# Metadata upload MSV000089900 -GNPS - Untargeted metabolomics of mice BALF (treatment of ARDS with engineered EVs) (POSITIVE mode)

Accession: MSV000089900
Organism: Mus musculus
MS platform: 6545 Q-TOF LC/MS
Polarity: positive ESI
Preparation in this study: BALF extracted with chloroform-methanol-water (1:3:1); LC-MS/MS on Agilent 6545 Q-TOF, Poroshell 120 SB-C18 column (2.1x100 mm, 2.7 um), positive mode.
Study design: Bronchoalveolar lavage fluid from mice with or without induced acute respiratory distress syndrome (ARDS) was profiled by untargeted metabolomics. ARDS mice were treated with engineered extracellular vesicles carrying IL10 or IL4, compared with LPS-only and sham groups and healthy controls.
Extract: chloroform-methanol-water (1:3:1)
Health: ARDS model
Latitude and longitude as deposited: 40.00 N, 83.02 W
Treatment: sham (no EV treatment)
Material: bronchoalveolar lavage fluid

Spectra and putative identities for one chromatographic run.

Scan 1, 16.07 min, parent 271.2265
strong (>30%): 55.0543 [C4H7+] 57.0714 [C4H9+] 69.0702 [C5H9+] 71.0488 [C4H7O+] 71.0852 [C5H11+] 79.0541 [C6H7+] 81.0661
medium (5-30%): 65.0383 [C5H5+] 67.0540 [C5H7+] 80.9458 83.0832 84.9597 85.0618 85.1040 90.0533 97.1009 [C7H13+] 99.0044 99.0799 [C6H11O+] 107.0873 108.9579 109.0995 [C8H13+] 111.0805 [C7H11O+] 119.0831 121.1027 [C9H13+] 129.0041 133.1013 [C10H13+] 137.0982 147.1161 [C11H15+] 174.9506 193.0677 221.0630 225.2224 [C15H29O+ (loss of CH2O2)] 235.2066 [C16H27O+ (loss of 2 H2O)] 236.1011 239.1690 253.2145 [C16H29O2+ (loss of H2O)]
Annotation: Composition C16H31O3+; not identified further.

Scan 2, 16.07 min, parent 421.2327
strong (>30%): 321.1440 [C12H27NaO6P+] 421.2321 [C18H39NaO7P+ (precursor)]
medium (5-30%): 146.9822 203.0453 221.0534
weak (<5%): 71.0824 80.9462 84.9571 89.0602 [C4H9O2+] 105.0695 [C8H9+] 141.0892 164.9908 252.1001 261.2059 263.0921 287.1089 337.2965 341.2696 349.2324 356.0726 357.2435 376.2986 389.2526
Annotation: Likely formula C18H39O7P ([M+Na]+, ion C18H39NaO7P+). Class: Organic phosphoric acids and derivatives.
Possible structures for C18H39O7P [M+Na]+ (probability): Tri(butoxyethyl)phosphate, CCCCOCCOP(=O)(OCCOCCCC)OCCOCCCC (0.17); not listed (0.83)

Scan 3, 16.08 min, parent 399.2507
strong (>30%): 57.0692 [C4H9+] 101.0965 [C6H13O+] 199.0723 [C6H16O5P+]
medium (5-30%): 59.0484 [C3H7O+] 69.0719 83.0851 [C6H11+] 85.0279 93.0722 97.0631 98.9831 [H4O4P+] 119.0846 139.1477 143.0113 175.0728 184.0704 212.1980 225.0911 284.9173 299.1646 335.1514 367.1749 381.2604
weak (<5%): 57.0338 95.0821 135.1141 165.1242 200.0744 243.0975 [C8H20O6P+] 301.2878 305.9139 307.1011 336.3185 348.9740 353.1431 367.2445 368.1716
Annotation: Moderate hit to Tri(butoxyethyl)phosphate, CCCCOCCOP(=O)(OCCOCCCC)OCCOCCCC; C18H39O7P as [M+H]+. The formula is firmer than the structure. Class: Organic acids and derivatives / Organic phosphoric acids and derivatives.

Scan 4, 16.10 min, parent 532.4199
strong (>30%): 57.0697 [C4H9+] 371.2791 [C21H39O5+]
medium (5-30%): 83.0503 [C5H7O+] 99.1158 [C7H15+] 119.0835 [C9H11+] 127.1099 [C8H15O+] 473.2657 497.3825 [C29H53O6+ (loss of H2O + NH3)]
weak (<5%): 67.0524 [C5H7+] 99.0446 120.0886 134.0865 147.0779 151.0931 162.0760 195.0014 245.1725 249.0897 293.2008 304.9952 311.1732 327.2498 331.0895 498.3857
Annotation: Likely formula C29H54O7 ([M+NH4]+, ion C29H58NO7+). Class: Fatty Acyls.
Possible structures for C29H54O7 [M+NH4]+ (probability): CCCCC(CC)C(=O)OCC(CO)(COC(=O)C(CC)CCCC)COC(=O)C(CC)CCCC (0.39); CCCC(CCC)C(=O)OCC(CO)(COC(=O)C(CCC)CCC)COC(=O)C(CCC)CCC (in silico) (0.05); CCCCCCCC(=O)OCC(CO)(COC(=O)CCCCCCC)COC(=O)CCCCCCC (0.03); not listed (0.53)

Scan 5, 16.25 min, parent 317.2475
strong (>30%): 57.0686 [C4H9+] 85.0630 [C5H9O+] 121.1010 [C9H13+] 133.0994 [C10H13+] 134.1149 161.1319 [C12H17+] 225.1653 255.2118 [C19H27+ (loss of C2H6O2)] 281.2260 [C21H29+ (loss of 2 H2O)] 299.1558 299.2385 [C21H31O+ (loss of H2O)] 317.2434 [C21H33O2+ (precursor)]
medium (5-30%): 59.0677 81.0679 [C6H9+] 83.0864 [C6H11+] 95.0839 [C7H11+] 111.0807 [C7H11O+] 135.1208 145.1015 [C11H13+] 147.1167 [C11H15+] 149.0945 [C10H13O+] 149.1270 175.1451 177.1598 185.1324 [C14H17+] 189.1278 [C13H17O+] 191.1389 201.1638 [C15H21+] 213.1692 219.1714 [C15H23O+ (loss of C6H10O)] 243.1736 [C17H23O+ (loss of C4H10O)] 257.2213 264.2411 281.2632 282.2559 299.2714
Annotation: Composition C21H33O2+; not identified further.
Possible structures for C21H32O2 [M+H]+ (probability): 5beta-pregnan-3,20-dione, CC(=O)C1CCC2C3CCC4CC(=O)CCC4(C)C3CCC12C (0.07); 3beta-hydroxypregn-4-ene-20-one, CC(=O)C1CCC2C3CCC4=CC(O)CCC4(C)C3CCC12C (0.04); pregnenolone, CC(=O)C1CCC2C3CC=C4CC(O)CCC4(C)C3CCC12C (0.03); not listed (0.86)

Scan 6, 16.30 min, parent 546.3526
strong (>30%): 86.0960 [C5H12N+] 146.9820 487.2780 [C23H45NaO7P+ (loss of C3H9N)]
medium (5-30%): 58.0648 [C3H8N+] 81.0716 [C6H9+] 86.1171 251.2222 303.2170 341.3042 [C21H41O3+] 488.2825 511.4476 546.3538 [C26H54NNaO7P+ (precursor)]
weak (<5%): 82.9415 89.0568 97.1017 104.1051 124.9712 155.0305 174.1250 177.0903 187.0893 215.0395 267.1589 269.2603 319.1523 342.3105 347.1380 363.2481 377.2572 460.2116 464.3912 487.3466 508.3224 528.4519
Annotation: Likely formula C26H54NO7P ([M+Na]+, ion C26H54NNaO7P+). Class: Glycerophospholipids.

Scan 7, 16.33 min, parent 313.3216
strong (>30%): 74.0960 [C4H12N+] 91.0543 [C7H7+] 313.3207 [C19H41N2O+ (precursor)]
medium (5-30%): 57.0689 [C4H9+] 69.0703 [C5H9+] 71.0842 [C5H11+] 95.0849 [C7H11+] 109.1014 [C8H13+] 149.0212 214.2521 [C14H32N+ (loss of C5H9NO)]
weak (<5%): 85.1014 [C6H13+] 92.0527 97.1002 [C7H13+] 105.0689 121.0284 131.0829 133.1007 134.9441 147.1135 148.9597 149.1299 150.0262 154.0510 176.9935 209.0437 215.2605 231.2083 243.2082 249.0343 256.8503 297.0414
Annotation: Likely formula C19H40N2O ([M+H]+, ion C19H41N2O+).
Possible structures for C19H40N2O [M+H]+ (probability): 1-butyl-3-tetradecylurea, CCCCCCCCCCCCCCNC(=O)NCCCC (0.30); not listed (0.70)

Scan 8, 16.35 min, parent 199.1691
strong (>30%): 69.0701 [C5H9+]
medium (5-30%): 55.0542 [C4H7+] 71.0495 [C4H7O+] 83.0847 [C6H11+] 84.9583 97.0983 107.0855 [C8H11+ (loss of C4H12O2)] 111.1170 [C8H15+ (loss of C4H8O2)] 137.0316 147.0373 166.9605 199.1675 [C12H23O2+ (precursor)]
weak (<5%): 70.0707 74.9312 88.9495 97.0615 139.0101
Annotation: Composition C12H23O2+; not identified further.
Possible structures for C12H24O3 [M+H-H2O]+ (probability): CC(C)C(=O)OCC(C)(C)C(O)C(C)C (0.15); not listed (0.85)
